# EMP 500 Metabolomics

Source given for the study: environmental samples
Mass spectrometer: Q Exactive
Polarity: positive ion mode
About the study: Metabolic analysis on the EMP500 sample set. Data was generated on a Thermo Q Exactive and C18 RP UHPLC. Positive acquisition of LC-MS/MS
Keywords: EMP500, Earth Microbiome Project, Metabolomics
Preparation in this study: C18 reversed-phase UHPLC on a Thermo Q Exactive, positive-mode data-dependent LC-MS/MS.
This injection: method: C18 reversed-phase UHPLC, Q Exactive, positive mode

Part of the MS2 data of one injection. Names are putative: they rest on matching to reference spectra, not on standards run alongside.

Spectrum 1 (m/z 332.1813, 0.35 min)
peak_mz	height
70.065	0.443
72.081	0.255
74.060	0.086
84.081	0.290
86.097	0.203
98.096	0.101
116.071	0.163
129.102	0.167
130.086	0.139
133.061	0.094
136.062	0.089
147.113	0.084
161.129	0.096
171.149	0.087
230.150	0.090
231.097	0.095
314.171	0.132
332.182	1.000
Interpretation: C14H26N3O6+; most likely C14H25N3O6 as [M+H]+. No structure assigned.
Peak formulas, by exact mass: 70.065 = C4H8N+ | 72.081 = C4H10N+ | 74.060 = C3H8NO+ | 84.081 = C5H10N+ | 86.097 = C5H12N+ | 98.096 = C6H12N+ | 116.071 = C5H10NO2+ | 129.102 = C6H13N2O+ | 130.086 = C6H12NO2+ | 133.061 = C4H9N2O3+ (C10H17NO3 lost) | 147.113 = C6H15N2O2+ (C8H11NO4 lost) | 161.129 = C7H17N2O2+ (C7H9NO4 lost) | 171.149 = C9H19N2O+ (C5H7NO5 lost) | 230.150 = C10H20N3O3+ (C4H6O3 lost) | 231.097 = C9H15N2O5+ (C5H11NO lost) | 314.171 = C14H24N3O5+ (H2O lost) | 332.182 = C14H26N3O6+ (precursor)

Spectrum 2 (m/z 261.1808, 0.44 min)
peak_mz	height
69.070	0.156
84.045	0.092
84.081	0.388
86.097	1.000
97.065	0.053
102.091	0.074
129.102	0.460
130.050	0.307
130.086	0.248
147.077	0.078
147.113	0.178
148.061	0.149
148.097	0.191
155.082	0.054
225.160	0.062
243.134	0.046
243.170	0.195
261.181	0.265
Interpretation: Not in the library, but it fragments like Lysyl-Isoleucine (CCC(C)C(NC(=O)C(N)CCCCN)C(=O)O) offset by +0.9840 = +O -HN. That gives C12H24N2O4 ([M+H]+). The scaffold is a hypothesis.
Peak formulas, by exact mass: 69.070 = C5H9+ (C7H16N2O4 lost) | 84.045 = C4H6NO+ (C8H19NO3 lost) | 84.081 = C5H10N+ (C7H15NO4 lost) | 86.097 = C5H12N+ (C7H13NO4 lost) | 102.091 = C5H12NO+ (C7H13NO3 lost) | 129.102 = C6H13N2O+ (C6H12O3 lost) | 130.050 = C5H8NO3+ (C7H17NO lost) | 130.086 = C6H12NO2+ (C6H13NO2 lost) | 147.077 = C5H11N2O3+ (C7H14O lost) | 147.113 = C6H15N2O2+ (C6H10O2 lost) | 148.061 = C5H10NO4+ (C7H15N lost) | 148.097 = C6H14NO3+ (C6H11NO lost) | 243.170 = C12H23N2O3+ (H2O lost) | 261.181 = C12H25N2O4+ (precursor)

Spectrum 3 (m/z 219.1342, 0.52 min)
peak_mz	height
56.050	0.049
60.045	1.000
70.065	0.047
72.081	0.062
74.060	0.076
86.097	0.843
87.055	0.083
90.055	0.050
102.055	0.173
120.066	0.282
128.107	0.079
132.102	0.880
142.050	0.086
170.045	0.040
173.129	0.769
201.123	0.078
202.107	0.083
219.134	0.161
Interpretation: C9H18N2O4, seen as [M+H]+. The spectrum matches Serylleucine, CC(C)CC(NC(=O)C(N)CO)C(=O)O (MSI level 2). Could also be Ser-Ile (CCC(C)C(NC(=O)C(N)CO)C(=O)O). Compound class: Organic acids and derivatives > Carboxylic acids and derivatives.
Peak formulas, by exact mass: 60.045 = C2H6NO+ (C7H13NO3 lost) | 70.065 = C4H8N+ (C5H11NO4 lost) | 72.081 = C4H10N+ (C5H9NO4 lost) | 74.060 = C3H8NO+ (C6H11NO3 lost) | 86.097 = C5H12N+ (C4H7NO4 lost) | 87.055 = C3H7N2O+ (C6H12O3 lost) | 128.107 = C7H14NO+ (C2H5NO3 lost) | 132.102 = C6H14NO2+ (C3H5NO2 lost) | 173.129 = C8H17N2O2+ (CH2O2 lost) | 201.123 = C9H17N2O3+ (H2O lost) | 219.134 = C9H19N2O4+ (precursor)

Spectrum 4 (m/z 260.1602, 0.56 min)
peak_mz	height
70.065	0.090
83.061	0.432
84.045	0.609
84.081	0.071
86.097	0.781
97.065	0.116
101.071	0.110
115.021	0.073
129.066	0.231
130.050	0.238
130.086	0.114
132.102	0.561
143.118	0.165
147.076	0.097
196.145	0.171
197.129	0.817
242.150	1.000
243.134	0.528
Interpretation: C11H22N3O4+; most likely C11H21N3O4 as [M+H]+. No structure assigned. Class: Carboxylic acids and derivatives.
Chance of each structure for C11H21N3O4 [M+H]+: Gln-Ile, CCC(C)C(NC(=O)C(N)CCC(N)=O)C(=O)O, p=10% | Gln-Leu, CC(C)CC(NC(=O)C(N)CCC(N)=O)C(=O)O, p=6% | something else, p=84%
Peak formulas, by exact mass: 70.065 = C4H8N+ (C7H14N2O4 lost) | 83.061 = C4H7N2+ (C7H15NO4 lost) | 84.045 = C4H6NO+ (C7H16N2O3 lost) | 84.081 = C5H10N+ (C6H12N2O4 lost) | 86.097 = C5H12N+ (C6H10N2O4 lost) | 97.065 = C6H9O+ (C5H13N3O3 lost) | 101.071 = C4H9N2O+ (C7H13NO3 lost) | 129.066 = C5H9N2O2+ (C6H13NO2 lost) | 130.050 = C5H8NO3+ (C6H14N2O lost) | 130.086 = C6H12NO2+ (C5H10N2O2 lost) | 132.102 = C6H14NO2+ (C5H8N2O2 lost) | 143.118 = C7H15N2O+ (C4H7NO3 lost) | 147.076 = C5H11N2O3+ (C6H11NO lost) | 196.145 = C10H18N3O+ (CH2O2 + H2O lost) | 197.129 = C10H17N2O2+ (CH5NO2 lost) | 242.150 = C11H20N3O3+ (H2O lost) | 243.134 = C11H19N2O4+ (NH3 lost)

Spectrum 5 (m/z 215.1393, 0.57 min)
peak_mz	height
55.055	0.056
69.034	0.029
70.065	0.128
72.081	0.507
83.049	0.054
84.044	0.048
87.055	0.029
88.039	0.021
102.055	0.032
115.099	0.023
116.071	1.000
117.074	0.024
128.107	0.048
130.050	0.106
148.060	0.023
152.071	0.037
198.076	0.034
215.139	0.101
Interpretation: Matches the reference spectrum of Valylproline. Formula C10H18N2O3, ion [M+H]+, structure O=C(O)C1CCCN1C(=O)C(N)C(C)C. Isomers are not excluded. Belongs to Organic acids and derivatives / Carboxylic acids and derivatives.
Peak formulas, by exact mass: 55.055 = C4H7+ (C6H12N2O3 lost) | 70.065 = C4H8N+ pyrrolinium (proline/pyrrolidine immonium) | 72.081 = C4H10N+ valine immonium | 116.071 = C5H10NO2+ (*N1CCCC1C(=O)O) | 215.139 = C10H19N2O3+ (precursor)

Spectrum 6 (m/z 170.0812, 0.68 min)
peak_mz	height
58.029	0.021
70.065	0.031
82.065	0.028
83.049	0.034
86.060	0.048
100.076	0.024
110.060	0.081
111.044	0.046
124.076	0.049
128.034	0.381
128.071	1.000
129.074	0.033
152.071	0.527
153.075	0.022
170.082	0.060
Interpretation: Composition C8H12NO3+; not identified further.
Peak formulas, by exact mass: 86.060 = C4H8NO+ (C4H4O2 lost) | 110.060 = C6H8NO+ (C2H4O2 lost) | 111.044 = C6H7O2+ (C2H5NO lost) | 124.076 = C7H10NO+ (CH2O2 lost) | 128.034 = C5H6NO3+ (C3H6 lost) | 128.071 = C6H10NO2+ (C2H2O lost) | 152.071 = C8H10NO2+ (H2O lost) | 170.082 = C8H12NO3+ (precursor)

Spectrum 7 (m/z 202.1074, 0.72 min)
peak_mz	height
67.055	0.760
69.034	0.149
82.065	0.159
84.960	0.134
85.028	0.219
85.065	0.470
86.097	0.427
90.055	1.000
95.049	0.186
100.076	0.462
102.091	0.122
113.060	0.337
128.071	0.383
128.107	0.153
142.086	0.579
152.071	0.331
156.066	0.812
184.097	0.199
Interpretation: Composition C9H16NO4+; not identified further. Class: Carboxylic acids and derivatives.
Peak formulas, by exact mass: 67.055 = C5H7+ (C4H9NO4 lost) | 69.034 = C4H5O+ (C5H11NO3 lost) | 82.065 = C5H8N+ (C4H8O4 lost) | 85.028 = C4H5O2+ (C5H11NO2 lost) | 85.065 = C5H9O+ (C4H7NO3 lost) | 86.097 = C5H12N+ (C4H4O4 lost) | 90.055 = C3H8NO2+ (C6H8O2 lost) | 95.049 = C6H7O+ (C3H9NO3 lost) | 100.076 = C5H10NO+ (C4H6O3 lost) | 102.091 = C5H12NO+ (C4H4O3 lost) | 113.060 = C6H9O2+ (C3H7NO2 lost) | 128.071 = C6H10NO2+ (C3H6O2 lost) | 128.107 = C7H14NO+ (C2H2O3 lost) | 142.086 = C7H12NO2+ (C2H4O2 lost) | 152.071 = C8H10NO2+ (CH6O2 lost) | 156.066 = C7H10NO3+ (C2H6O lost) | 184.097 = C9H14NO3+ (H2O lost)

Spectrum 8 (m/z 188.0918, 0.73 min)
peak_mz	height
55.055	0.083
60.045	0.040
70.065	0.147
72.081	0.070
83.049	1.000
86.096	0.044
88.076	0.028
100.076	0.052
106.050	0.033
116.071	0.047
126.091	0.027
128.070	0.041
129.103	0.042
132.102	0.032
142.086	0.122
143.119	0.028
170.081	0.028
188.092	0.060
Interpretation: C8H14NO4+; most likely C8H13NO4 as [M+H]+. No structure assigned.
Chance of each structure for C8H13NO4 [M+H]+: 3-hydroxy-2-(3-methylbut-2-enoylamino)propanoic acid, CC(C)=CC(=O)NC(CO)C(=O)O, p=33% | CC=C(C)C(=O)NC(CO)C(=O)O (in silico), p=6% | CCC=CC(=O)NC(CO)C(=O)O (in silico), p=4% | something else, p=57%
Peak formulas, by exact mass: 55.055 = C4H7+ (C4H7NO4 lost) | 60.045 = C2H6NO+ (C6H8O3 lost) | 70.065 = C4H8N+ (C4H6O4 lost) | 72.081 = C4H10N+ (C4H4O4 lost) | 83.049 = C5H7O+ (C3H7NO3 lost) | 86.096 = C5H12N+ (C3H2O4 lost) | 100.076 = C5H10NO+ (C3H4O3 lost) | 116.071 = C5H10NO2+ (C3H4O2 lost) | 128.070 = C6H10NO2+ (C2H4O2 lost) | 142.086 = C7H12NO2+ (CH2O2 lost) | 188.092 = C8H14NO4+ (precursor)

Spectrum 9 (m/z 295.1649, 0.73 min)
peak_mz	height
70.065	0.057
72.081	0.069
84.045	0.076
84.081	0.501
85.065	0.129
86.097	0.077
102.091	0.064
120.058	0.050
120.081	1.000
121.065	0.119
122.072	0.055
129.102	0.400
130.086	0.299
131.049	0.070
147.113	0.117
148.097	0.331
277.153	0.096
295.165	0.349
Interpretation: C15H23N2O4+; most likely C15H22N2O4 as [M+H]+. No structure assigned. Class: Carboxylic acids and derivatives.
Peak formulas, by exact mass: 70.065 = C4H8N+ | 72.081 = C4H10N+ | 84.045 = C4H6NO+ | 84.081 = C5H10N+ | 85.065 = C5H9O+ | 86.097 = C5H12N+ | 102.091 = C5H12NO+ (C10H11NO3 lost) | 120.081 = C8H10N+ (C7H13NO4 lost) | 121.065 = C8H9O+ (C7H14N2O3 lost) | 129.102 = C6H13N2O+ (C9H10O3 lost) | 130.086 = C6H12NO2+ (C9H11NO2 lost) | 131.049 = C9H7O+ (C6H16N2O3 lost) | 147.113 = C6H15N2O2+ (C9H8O2 lost) | 148.097 = C6H14NO3+ (C9H9NO lost) | 277.153 = C15H21N2O3+ (H2O lost) | 295.165 = C15H23N2O4+ (precursor)

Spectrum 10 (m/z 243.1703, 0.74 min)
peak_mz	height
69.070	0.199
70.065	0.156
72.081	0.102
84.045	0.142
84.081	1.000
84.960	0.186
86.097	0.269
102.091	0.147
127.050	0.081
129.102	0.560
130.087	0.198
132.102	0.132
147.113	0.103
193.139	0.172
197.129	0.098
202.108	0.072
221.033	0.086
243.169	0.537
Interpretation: C12H23N2O3+; most likely C12H22N2O3 as [M+H]+. No structure assigned. Class: Carboxylic acids and derivatives.
Peak formulas, by exact mass: 69.070 = C5H9+ (C7H14N2O3 lost) | 70.065 = C4H8N+ (C8H15NO3 lost) | 72.081 = C4H10N+ (C8H13NO3 lost) | 84.045 = C4H6NO+ (C8H17NO2 lost) | 84.081 = C5H10N+ (C7H13NO3 lost) | 86.097 = C5H12N+ (C7H11NO3 lost) | 102.091 = C5H12NO+ (C7H11NO2 lost) | 127.050 = C5H7N2O2+ (C7H16O lost) | 129.102 = C6H13N2O+ (C6H10O2 lost) | 130.087 = C6H12NO2+ (C6H11NO lost) | 132.102 = C6H14NO2+ (C6H9NO lost) | 147.113 = C6H15N2O2+ (C6H8O lost) | 197.129 = C10H17N2O2+ (C2H6O lost) | 243.169 = C12H23N2O3+ (precursor)

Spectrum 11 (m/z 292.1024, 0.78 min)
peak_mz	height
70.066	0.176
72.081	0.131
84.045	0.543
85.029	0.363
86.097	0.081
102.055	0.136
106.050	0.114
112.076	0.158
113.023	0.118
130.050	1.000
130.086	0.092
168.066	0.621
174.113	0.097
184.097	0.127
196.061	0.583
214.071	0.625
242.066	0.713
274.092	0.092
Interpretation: Composition C11H18NO8+; not identified further. Class: Carboxylic acids and derivatives.
Peak formulas, by exact mass: 70.066 = C4H8N+ | 72.081 = C4H10N+ | 84.045 = C4H6NO+ | 85.029 = C4H5O2+ | 86.097 = C5H12N+ | 102.055 = C4H8NO2+ (C7H10O6 lost) | 106.050 = C3H8NO3+ (C8H10O5 lost) | 112.076 = C6H10NO+ (C5H8O7 lost) | 113.023 = C5H5O3+ (C6H13NO5 lost) | 130.050 = C5H8NO3+ (C6H10O5 lost) | 130.086 = C6H12NO2+ (C5H6O6 lost) | 168.066 = C8H10NO3+ (C3H8O5 lost) | 174.113 = C8H16NO3+ (C3H2O5 lost) | 184.097 = C9H14NO3+ (C2H4O5 lost) | 196.061 = C9H10NO4+ (C2H8O4 lost) | 214.071 = C9H12NO5+ (C2H6O3 lost) | 242.066 = C10H12NO6+ (CH6O2 lost) | 274.092 = C11H16NO7+ (H2O lost)

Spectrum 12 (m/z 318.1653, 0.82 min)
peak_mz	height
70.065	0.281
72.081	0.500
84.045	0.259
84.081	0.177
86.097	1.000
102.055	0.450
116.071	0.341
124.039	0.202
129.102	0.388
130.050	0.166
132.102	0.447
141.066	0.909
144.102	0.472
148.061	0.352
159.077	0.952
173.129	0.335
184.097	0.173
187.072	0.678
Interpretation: C13H24N3O6+; most likely C13H23N3O6 as [M+H]+. No structure assigned.
Peak formulas, by exact mass: 70.065 = C4H8N+ | 72.081 = C4H10N+ | 84.045 = C4H6NO+ | 84.081 = C5H10N+ | 86.097 = C5H12N+ | 102.055 = C4H8NO2+ | 116.071 = C5H10NO2+ | 124.039 = C6H6NO2+ (C7H18N2O4 lost) | 129.102 = C6H13N2O+ (C7H11NO5 lost) | 130.050 = C5H8NO3+ (C8H16N2O3 lost) | 132.102 = C6H14NO2+ (C7H10N2O4 lost) | 141.066 = C6H9N2O2+ (C7H15NO4 lost) | 144.102 = C7H14NO2+ (C6H10N2O4 lost) | 148.061 = C5H10NO4+ (C8H14N2O2 lost) | 159.077 = C6H11N2O3+ (C7H13NO3 lost) | 173.129 = C8H17N2O2+ (C5H7NO4 lost) | 184.097 = C9H14NO3+ (C4H10N2O3 lost) | 187.072 = C7H11N2O4+ (C6H13NO2 lost)

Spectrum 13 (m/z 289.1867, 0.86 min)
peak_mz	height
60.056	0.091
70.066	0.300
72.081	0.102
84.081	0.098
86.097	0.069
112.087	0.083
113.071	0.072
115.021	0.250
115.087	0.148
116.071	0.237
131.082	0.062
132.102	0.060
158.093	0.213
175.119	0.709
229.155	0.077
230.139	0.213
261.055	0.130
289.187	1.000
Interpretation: C12H25N4O4+; most likely C12H24N4O4 as [M+H]+. No structure assigned. Class: Carboxylic acids and derivatives.
Peak formulas, by exact mass: 70.066 = C4H8N+ | 72.081 = C4H10N+ | 84.081 = C5H10N+ | 86.097 = C5H12N+ | 112.087 = C5H10N3+ (C7H15NO4 lost) | 113.071 = C5H9N2O+ (C7H16N2O3 lost) | 115.087 = C5H11N2O+ (C7H14N2O3 lost) | 116.071 = C5H10NO2+ (C7H15N3O2 lost) | 131.082 = C5H11N2O2+ (C7H14N2O2 lost) | 132.102 = C6H14NO2+ (C6H11N3O2 lost) | 158.093 = C6H12N3O2+ (C6H13NO2 lost) | 175.119 = C6H15N4O2+ (C6H10O2 lost) | 229.155 = C11H21N2O3+ (CH4N2O lost) | 230.139 = C11H20NO4+ (CH5N3 lost) | 289.187 = C12H25N4O4+ (precursor)

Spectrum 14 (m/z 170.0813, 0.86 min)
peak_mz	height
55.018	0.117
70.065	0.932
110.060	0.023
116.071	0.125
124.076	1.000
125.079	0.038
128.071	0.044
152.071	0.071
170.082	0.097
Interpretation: C8H12NO3+; most likely C8H11NO3 as [M+H]+. No structure assigned. Class: Carboxylic acids and derivatives.
Chance of each structure for C8H11NO3 [M+H]+: 1-prop-2-enoylpyrrolidine-2-carboxylic acid, C=CC(=O)N1CCCC1C(=O)O, p=39% | 2-methyl-4-(prop-2-enoylamino)but-3-enoic acid, C=CC(=O)NC=CC(C)C(=O)O, p=5% | 2-(prop-2-enoylamino)pent-4-enoic acid, C=CCC(NC(=O)C=C)C(=O)O, p=4% | N-(5-methyl-2-oxooxolan-3-yl)prop-2-enamide, C=CC(=O)NC1CC(C)OC1=O, p=3% | something else, p=49%
Peak formulas, by exact mass: 55.018 = C3H3O+ (C5H9NO2 lost) | 70.065 = C4H8N+ (C4H4O3 lost) | 116.071 = C5H10NO2+ (C3H2O lost) | 124.076 = C7H10NO+ (CH2O2 lost) | 128.071 = C6H10NO2+ (C2H2O lost) | 152.071 = C8H10NO2+ (H2O lost) | 170.082 = C8H12NO3+ (precursor)

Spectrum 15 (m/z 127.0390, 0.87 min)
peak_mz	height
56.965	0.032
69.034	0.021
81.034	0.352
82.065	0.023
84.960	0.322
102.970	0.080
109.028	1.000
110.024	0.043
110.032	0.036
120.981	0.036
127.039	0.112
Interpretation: Composition C6H7O3+; not identified further.
Peak formulas, by exact mass: 81.034 = C5H5O+ (CH2O2 lost) | 109.028 = C6H5O2+ (H2O lost) | 127.039 = C6H7O3+ (precursor)

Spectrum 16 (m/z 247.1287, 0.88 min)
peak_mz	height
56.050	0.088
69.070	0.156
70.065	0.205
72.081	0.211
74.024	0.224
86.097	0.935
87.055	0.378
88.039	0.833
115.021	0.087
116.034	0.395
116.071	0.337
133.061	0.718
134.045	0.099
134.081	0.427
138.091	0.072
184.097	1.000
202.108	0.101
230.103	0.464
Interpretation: C10H19N2O5+; most likely C10H18N2O5 as [M+H]+. No structure assigned. Class: Carboxylic acids and derivatives.
Peak formulas, by exact mass: 56.050 = C3H6N+ (C7H13NO5 lost) | 69.070 = C5H9+ (C5H10N2O5 lost) | 70.065 = C4H8N+ (C6H11NO5 lost) | 72.081 = C4H10N+ (C6H9NO5 lost) | 74.024 = C2H4NO2+ (C8H15NO3 lost) | 86.097 = C5H12N+ (C5H7NO5 lost) | 87.055 = C3H7N2O+ (C7H12O4 lost) | 88.039 = C3H6NO2+ (C7H13NO3 lost) | 116.034 = C4H6NO3+ (C6H13NO2 lost) | 116.071 = C5H10NO2+ (C5H9NO3 lost) | 133.061 = C4H9N2O3+ (C6H10O2 lost) | 134.045 = C4H8NO4+ (C6H11NO lost) | 134.081 = C5H12NO3+ (C5H7NO2 lost) | 138.091 = C8H12NO+ (C2H7NO4 lost) | 184.097 = C9H14NO3+ (CH5NO2 lost) | 202.108 = C9H16NO4+ (CH3NO lost) | 230.103 = C10H16NO5+ (NH3 lost)

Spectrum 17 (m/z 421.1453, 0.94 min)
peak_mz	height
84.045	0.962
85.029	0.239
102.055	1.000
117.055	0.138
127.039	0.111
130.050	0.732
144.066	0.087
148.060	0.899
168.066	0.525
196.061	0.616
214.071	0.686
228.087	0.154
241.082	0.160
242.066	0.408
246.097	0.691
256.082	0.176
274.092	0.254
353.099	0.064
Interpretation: C16H25N2O11+; most likely C16H24N2O11 as [M+H]+. No structure assigned.
Peak formulas, by exact mass: 84.045 = C4H6NO+ | 85.029 = C4H5O2+ | 102.055 = C4H8NO2+ | 117.055 = C5H9O3+ | 127.039 = C6H7O3+ | 130.050 = C5H8NO3+ | 144.066 = C6H10NO3+ | 148.060 = C5H10NO4+ | 168.066 = C8H10NO3+ | 196.061 = C9H10NO4+ | 214.071 = C9H12NO5+ | 228.087 = C10H14NO5+ (C6H11NO6 lost) | 241.082 = C10H13N2O5+ (C6H12O6 lost) | 242.066 = C10H12NO6+ (C6H13NO5 lost) | 246.097 = C10H16NO6+ (C6H9NO5 lost) | 256.082 = C11H14NO6+ (C5H11NO5 lost) | 274.092 = C11H16NO7+ (C5H9NO4 lost) | 353.099 = C15H17N2O8+ (CH8O3 lost)

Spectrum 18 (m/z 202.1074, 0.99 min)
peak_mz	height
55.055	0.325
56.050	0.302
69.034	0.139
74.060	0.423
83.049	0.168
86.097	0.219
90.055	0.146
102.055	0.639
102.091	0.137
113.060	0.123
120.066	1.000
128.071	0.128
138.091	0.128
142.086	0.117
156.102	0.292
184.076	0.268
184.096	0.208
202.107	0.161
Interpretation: Composition C9H16NO4+; not identified further. Class: Carboxylic acids and derivatives.
Peak formulas, by exact mass: 55.055 = C4H7+ (C5H9NO4 lost) | 56.050 = C3H6N+ (C6H10O4 lost) | 69.034 = C4H5O+ (C5H11NO3 lost) | 74.060 = C3H8NO+ (C6H8O3 lost) | 83.049 = C5H7O+ (C4H9NO3 lost) | 86.097 = C5H12N+ (C4H4O4 lost) | 90.055 = C3H8NO2+ (C6H8O2 lost) | 102.055 = C4H8NO2+ (C5H8O2 lost) | 102.091 = C5H12NO+ (C4H4O3 lost) | 113.060 = C6H9O2+ (C3H7NO2 lost) | 120.066 = C4H10NO3+ (C5H6O lost) | 128.071 = C6H10NO2+ (C3H6O2 lost) | 138.091 = C8H12NO+ (CH2O2 + H2O lost) | 142.086 = C7H12NO2+ (C2H4O2 lost) | 156.102 = C8H14NO2+ (CH2O2 lost) | 184.096 = C9H14NO3+ (H2O lost) | 202.107 = C9H16NO4+ (precursor)

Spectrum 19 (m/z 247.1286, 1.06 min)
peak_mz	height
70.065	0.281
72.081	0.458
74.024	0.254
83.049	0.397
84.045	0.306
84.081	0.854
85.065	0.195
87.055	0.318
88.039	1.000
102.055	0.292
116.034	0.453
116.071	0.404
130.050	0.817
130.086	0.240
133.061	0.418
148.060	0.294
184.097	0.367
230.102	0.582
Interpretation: C10H19N2O5+; most likely C10H18N2O5 as [M+H]+. No structure assigned. Class: Carboxylic acids and derivatives.
Peak formulas, by exact mass: 70.065 = C4H8N+ (C6H11NO5 lost) | 72.081 = C4H10N+ (C6H9NO5 lost) | 74.024 = C2H4NO2+ (C8H15NO3 lost) | 83.049 = C5H7O+ (C5H12N2O4 lost) | 84.045 = C4H6NO+ (C6H13NO4 lost) | 84.081 = C5H10N+ (C5H9NO5 lost) | 85.065 = C5H9O+ (C5H10N2O4 lost) | 87.055 = C3H7N2O+ (C7H12O4 lost) | 88.039 = C3H6NO2+ (C7H13NO3 lost) | 102.055 = C4H8NO2+ (C6H11NO3 lost) | 116.034 = C4H6NO3+ (C6H13NO2 lost) | 116.071 = C5H10NO2+ (C5H9NO3 lost) | 130.050 = C5H8NO3+ (C5H11NO2 lost) | 130.086 = C6H12NO2+ (C4H7NO3 lost) | 133.061 = C4H9N2O3+ (C6H10O2 lost) | 148.060 = C5H10NO4+ (C5H9NO lost) | 184.097 = C9H14NO3+ (CH5NO2 lost) | 230.102 = C10H16NO5+ (NH3 lost)

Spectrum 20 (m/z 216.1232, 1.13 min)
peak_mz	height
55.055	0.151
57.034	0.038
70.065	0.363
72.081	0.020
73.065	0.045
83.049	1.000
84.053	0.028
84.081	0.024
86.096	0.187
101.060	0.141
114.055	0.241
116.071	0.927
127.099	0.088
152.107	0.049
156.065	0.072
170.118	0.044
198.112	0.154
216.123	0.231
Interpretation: Composition C10H18NO4+; not identified further. Class: Carboxylic acids and derivatives.
Peak formulas, by exact mass: 55.055 = C4H7+ (C6H11NO4 lost) | 70.065 = C4H8N+ (C6H10O4 lost) | 73.065 = C4H9O+ (C6H9NO3 lost) | 83.049 = C5H7O+ (C5H11NO3 lost) | 86.096 = C5H12N+ (C5H6O4 lost) | 101.060 = C5H9O2+ (C5H9NO2 lost) | 114.055 = C5H8NO2+ (C5H10O2 lost) | 116.071 = C5H10NO2+ (C5H8O2 lost) | 152.107 = C9H14NO+ (CH2O2 + H2O lost) | 156.065 = C7H10NO3+ (C3H8O lost) | 170.118 = C9H16NO2+ (CH2O2 lost) | 198.112 = C10H16NO3+ (H2O lost) | 216.123 = C10H18NO4+ (precursor)

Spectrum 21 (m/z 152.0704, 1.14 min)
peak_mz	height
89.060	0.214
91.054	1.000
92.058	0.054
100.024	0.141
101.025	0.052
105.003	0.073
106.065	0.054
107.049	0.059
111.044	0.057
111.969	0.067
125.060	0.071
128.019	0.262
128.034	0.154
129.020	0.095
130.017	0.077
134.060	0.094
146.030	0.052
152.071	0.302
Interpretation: Composition C8H10NO2+; not identified further.
Peak formulas, by exact mass: 91.054 = C7H7+ (CH3NO2 lost) | 106.065 = C7H8N+ (CH2O2 lost) | 107.049 = C7H7O+ (CH3NO lost) | 111.044 = C6H7O2+ (C2H3N lost) | 125.060 = C7H9O2+ (HCN lost) | 134.060 = C8H8NO+ (H2O lost) | 152.071 = C8H10NO2+ (precursor)

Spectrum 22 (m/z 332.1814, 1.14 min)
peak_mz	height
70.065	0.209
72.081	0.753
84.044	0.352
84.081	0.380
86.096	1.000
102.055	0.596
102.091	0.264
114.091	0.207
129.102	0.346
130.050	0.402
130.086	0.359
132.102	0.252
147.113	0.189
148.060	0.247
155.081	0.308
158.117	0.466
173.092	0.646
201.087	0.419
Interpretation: C14H26N3O6+; most likely C14H25N3O6 as [M+H]+. No structure assigned.
Chance of each structure for C14H25N3O6 [M+H]+: Glu-Ala-Ile, CCC(C)C(NC(=O)C(C)NC(=O)C(N)CCC(=O)O)C(=O)O, p=8% | Glu-Ala-Leu, CC(C)CC(NC(=O)C(C)NC(=O)C(N)CCC(=O)O)C(=O)O, p=5% | Ala-Glu-Ile, CCC(C)C(NC(=O)C(CCC(=O)O)NC(=O)C(C)N)C(=O)O, p=4% | something else, p=83%
Peak formulas, by exact mass: 70.065 = C4H8N+ | 72.081 = C4H10N+ | 84.044 = C4H6NO+ | 84.081 = C5H10N+ | 86.096 = C5H12N+ | 102.055 = C4H8NO2+ | 102.091 = C5H12NO+ | 114.091 = C6H12NO+ | 129.102 = C6H13N2O+ | 130.050 = C5H8NO3+ | 130.086 = C6H12NO2+ | 132.102 = C6H14NO2+ | 147.113 = C6H15N2O2+ (C8H11NO4 lost) | 148.060 = C5H10NO4+ (C9H16N2O2 lost) | 155.081 = C7H11N2O2+ (C7H15NO4 lost) | 158.117 = C8H16NO2+ (C6H10N2O4 lost) | 173.092 = C7H13N2O3+ (C7H13NO3 lost) | 201.087 = C8H13N2O4+ (C6H13NO2 lost)

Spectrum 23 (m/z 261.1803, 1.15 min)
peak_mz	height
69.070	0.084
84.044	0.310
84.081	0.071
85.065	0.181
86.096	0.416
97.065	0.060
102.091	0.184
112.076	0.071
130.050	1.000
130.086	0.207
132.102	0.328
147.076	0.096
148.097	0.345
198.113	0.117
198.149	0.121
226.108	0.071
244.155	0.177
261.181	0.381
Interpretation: C12H25N2O4+; most likely C12H24N2O4 as [M+H]+. No structure assigned.
Peak formulas, by exact mass: 69.070 = C5H9+ (C7H16N2O4 lost) | 84.044 = C4H6NO+ (C8H19NO3 lost) | 84.081 = C5H10N+ (C7H15NO4 lost) | 85.065 = C5H9O+ (C7H16N2O3 lost) | 86.096 = C5H12N+ (C7H13NO4 lost) | 97.065 = C6H9O+ (C6H16N2O3 lost) | 102.091 = C5H12NO+ (C7H13NO3 lost) | 112.076 = C6H10NO+ (C6H15NO3 lost) | 130.050 = C5H8NO3+ (C7H17NO lost) | 130.086 = C6H12NO2+ (C6H13NO2 lost) | 132.102 = C6H14NO2+ (C6H11NO2 lost) | 147.076 = C5H11N2O3+ (C7H14O lost) | 148.097 = C6H14NO3+ (C6H11NO lost) | 198.113 = C10H16NO3+ (C2H9NO lost) | 198.149 = C11H20NO2+ (CH5NO2 lost) | 244.155 = C12H22NO4+ (NH3 lost) | 261.181 = C12H25N2O4+ (precursor)

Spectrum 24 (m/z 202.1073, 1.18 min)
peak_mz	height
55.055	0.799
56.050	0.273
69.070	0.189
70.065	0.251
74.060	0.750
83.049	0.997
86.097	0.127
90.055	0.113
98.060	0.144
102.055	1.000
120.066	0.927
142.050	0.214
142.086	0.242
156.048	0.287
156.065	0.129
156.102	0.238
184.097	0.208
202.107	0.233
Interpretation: C9H16NO4+; most likely C9H15NO4 as [M+H]+. No structure assigned. Class: Carboxylic acids and derivatives.
Peak formulas, by exact mass: 55.055 = C4H7+ (C5H9NO4 lost) | 56.050 = C3H6N+ (C6H10O4 lost) | 69.070 = C5H9+ (C4H7NO4 lost) | 70.065 = C4H8N+ (C5H8O4 lost) | 74.060 = C3H8NO+ (C6H8O3 lost) | 83.049 = C5H7O+ (C4H9NO3 lost) | 86.097 = C5H12N+ (C4H4O4 lost) | 90.055 = C3H8NO2+ (C6H8O2 lost) | 98.060 = C5H8NO+ (C4H8O3 lost) | 102.055 = C4H8NO2+ (C5H8O2 lost) | 120.066 = C4H10NO3+ (C5H6O lost) | 142.050 = C6H8NO3+ (C3H8O lost) | 142.086 = C7H12NO2+ (C2H4O2 lost) | 156.065 = C7H10NO3+ (C2H6O lost) | 156.102 = C8H14NO2+ (CH2O2 lost) | 184.097 = C9H14NO3+ (H2O lost) | 202.107 = C9H16NO4+ (precursor)

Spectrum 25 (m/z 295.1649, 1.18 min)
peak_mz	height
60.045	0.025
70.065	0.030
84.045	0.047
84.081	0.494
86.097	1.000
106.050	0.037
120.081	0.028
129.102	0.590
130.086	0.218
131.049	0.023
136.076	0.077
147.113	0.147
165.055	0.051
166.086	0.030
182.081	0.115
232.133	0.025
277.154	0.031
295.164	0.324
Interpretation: C15H23N2O4+; most likely C15H22N2O4 as [M+H]+. No structure assigned. Class: Carboxylic acids and derivatives.
Peak formulas, by exact mass: 84.045 = C4H6NO+ | 84.081 = C5H10N+ | 86.097 = C5H12N+ | 129.102 = C6H13N2O+ (C9H10O3 lost) | 130.086 = C6H12NO2+ (C9H11NO2 lost) | 136.076 = C8H10NO+ (C7H13NO3 lost) | 147.113 = C6H15N2O2+ (C9H8O2 lost) | 165.055 = C9H9O3+ (C6H14N2O lost) | 182.081 = C9H12NO3+ (C6H11NO lost) | 295.164 = C15H23N2O4+ (precursor)

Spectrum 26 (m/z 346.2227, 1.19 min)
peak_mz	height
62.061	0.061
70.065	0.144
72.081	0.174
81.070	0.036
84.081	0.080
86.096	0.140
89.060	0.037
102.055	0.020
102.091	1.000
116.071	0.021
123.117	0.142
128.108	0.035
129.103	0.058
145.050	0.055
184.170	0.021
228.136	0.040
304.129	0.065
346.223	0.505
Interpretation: C17H32NO6+; most likely C17H31NO6 as [M+H]+. No structure assigned.
Chance of each structure for C17H31NO6 [M+H]+: CC1(C)CC(OC(=O)CCC(=O)OCCO)CC(C)(C)N1CCO (in silico), p=16% | CC1(C)CC(OCCOC(=O)CCC(=O)O)CC(C)(C)N1CCO (in silico), p=5% | something else, p=79%
Peak formulas, by exact mass: 62.061 = C2H8NO+ | 70.065 = C4H8N+ | 72.081 = C4H10N+ | 84.081 = C5H10N+ | 86.096 = C5H12N+ | 102.091 = C5H12NO+ | 123.117 = C9H15+ | 145.050 = C6H9O4+ | 346.223 = C17H32NO6+ (precursor)

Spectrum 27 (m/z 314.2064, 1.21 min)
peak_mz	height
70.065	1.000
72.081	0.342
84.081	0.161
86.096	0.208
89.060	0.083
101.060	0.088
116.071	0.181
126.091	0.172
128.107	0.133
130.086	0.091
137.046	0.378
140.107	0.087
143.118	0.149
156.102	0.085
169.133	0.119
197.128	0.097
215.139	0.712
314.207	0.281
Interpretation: C15H28N3O4+; most likely C15H27N3O4 as [M+H]+. No structure assigned.
Chance of each structure for C15H27N3O4 [M+H]+: Val-Val-Pro, CC(C)C(N)C(=O)NC(C(=O)N1CCCC1C(=O)O)C(C)C, p=25% | Pro-Val-Val, CC(C)C(NC(=O)C(NC(=O)C1CCCN1)C(C)C)C(=O)O, p=9% | something else, p=66%
Peak formulas, by exact mass: 70.065 = C4H8N+ | 72.081 = C4H10N+ | 84.081 = C5H10N+ | 86.096 = C5H12N+ | 101.060 = C5H9O2+ | 116.071 = C5H10NO2+ (C10H18N2O2 lost) | 126.091 = C7H12NO+ (C8H16N2O3 lost) | 128.107 = C7H14NO+ (C8H14N2O3 lost) | 130.086 = C6H12NO2+ (C9H16N2O2 lost) | 140.107 = C8H14NO+ (C7H14N2O3 lost) | 143.118 = C7H15N2O+ (C8H13NO3 lost) | 156.102 = C8H14NO2+ (C7H14N2O2 lost) | 169.133 = C9H17N2O+ (C6H11NO3 lost) | 197.128 = C10H17N2O2+ (C5H11NO2 lost) | 215.139 = C10H19N2O3+ (C5H9NO lost) | 314.207 = C15H28N3O4+ (precursor)

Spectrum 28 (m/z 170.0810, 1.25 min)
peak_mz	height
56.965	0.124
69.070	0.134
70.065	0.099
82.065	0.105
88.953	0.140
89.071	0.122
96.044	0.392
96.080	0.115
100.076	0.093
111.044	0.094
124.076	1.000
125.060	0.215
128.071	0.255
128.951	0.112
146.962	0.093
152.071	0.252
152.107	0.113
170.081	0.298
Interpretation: C8H12NO3+; most likely C8H11NO3 as [M+H]+. No structure assigned.
Peak formulas, by exact mass: 69.070 = C5H9+ (C3H3NO3 lost) | 70.065 = C4H8N+ (C4H4O3 lost) | 82.065 = C5H8N+ (C3H4O3 lost) | 96.044 = C5H6NO+ (C3H6O2 lost) | 96.080 = C6H10N+ (C2H2O3 lost) | 100.076 = C5H10NO+ (C3H2O2 lost) | 111.044 = C6H7O2+ (C2H5NO lost) | 124.076 = C7H10NO+ (CH2O2 lost) | 125.060 = C7H9O2+ (CH3NO lost) | 128.071 = C6H10NO2+ (C2H2O lost) | 152.071 = C8H10NO2+ (H2O lost) | 170.081 = C8H12NO3+ (precursor)

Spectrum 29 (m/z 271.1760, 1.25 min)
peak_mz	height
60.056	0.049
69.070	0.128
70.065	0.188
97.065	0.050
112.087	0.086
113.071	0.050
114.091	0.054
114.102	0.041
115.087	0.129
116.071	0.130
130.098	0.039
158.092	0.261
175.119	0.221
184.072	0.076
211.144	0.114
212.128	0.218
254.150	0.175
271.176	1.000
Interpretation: C12H23N4O3+; most likely C12H22N4O3 as [M+H]+. No structure assigned. Class: Carboxylic acids and derivatives.
Chance of each structure for C12H22N4O3 [M+H]+: CCCC=CC(=O)NC(CCCNC(=N)N)C(=O)O (in silico), p=11% | something else, p=89%
Peak formulas, by exact mass: 69.070 = C5H9+ | 70.065 = C4H8N+ | 97.065 = C6H9O+ (C6H14N4O2 lost) | 112.087 = C5H10N3+ (C7H13NO3 lost) | 113.071 = C5H9N2O+ (C7H14N2O2 lost) | 114.091 = C6H12NO+ (C6H11N3O2 lost) | 114.102 = C5H12N3+ (C7H11NO3 lost) | 115.087 = C5H11N2O+ (C7H12N2O2 lost) | 116.071 = C5H10NO2+ (C7H13N3O lost) | 130.098 = C5H12N3O+ (C7H11NO2 lost) | 158.092 = C6H12N3O2+ (C6H11NO lost) | 175.119 = C6H15N4O2+ (C6H8O lost) | 184.072 = C7H10N3O3+ (C5H13N lost) | 211.144 = C11H19N2O2+ (CH4N2O lost) | 212.128 = C11H18NO3+ (CH5N3 lost) | 254.150 = C12H20N3O3+ (NH3 lost) | 271.176 = C12H23N4O3+ (precursor)
